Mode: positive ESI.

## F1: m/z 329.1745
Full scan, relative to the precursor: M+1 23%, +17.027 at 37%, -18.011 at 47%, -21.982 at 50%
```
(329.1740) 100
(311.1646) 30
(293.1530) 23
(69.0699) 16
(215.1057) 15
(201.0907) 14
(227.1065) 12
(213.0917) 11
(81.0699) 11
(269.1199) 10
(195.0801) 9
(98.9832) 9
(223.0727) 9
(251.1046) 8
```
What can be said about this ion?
Formula only (level 4): ion C20H25O4+; adduct uncertain. Observed at 474 s. CE 32.
Peak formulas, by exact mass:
  m/z 329.1740 C20H25O4+ precursor
  m/z 311.1646 C20H23O3+ loss of H2O
  m/z 293.1530 C20H21O2+ loss of 2 H2O
  m/z 227.1065 C15H15O2+
  m/z 213.0917 C14H13O2+
  m/z 201.0907 C13H13O2+
  m/z 195.0801 C14H11O+
  m/z 81.0699 C6H9+
  m/z 69.0699 C5H9+

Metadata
Species: Homo sapiens
Acquired on: Thermo Q Exactive HF-X Orbitrap
Preparation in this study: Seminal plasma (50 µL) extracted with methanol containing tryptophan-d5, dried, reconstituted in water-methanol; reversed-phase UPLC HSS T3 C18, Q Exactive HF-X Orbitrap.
Sample metadata: birth outcome: Not-live birth; material: seminal plasma; clinical group: normal semen quality; chromatography: Reversed phase; Acquity UPLC HSS T3 C18 (100 x 2.1mm, 1.8um)
Data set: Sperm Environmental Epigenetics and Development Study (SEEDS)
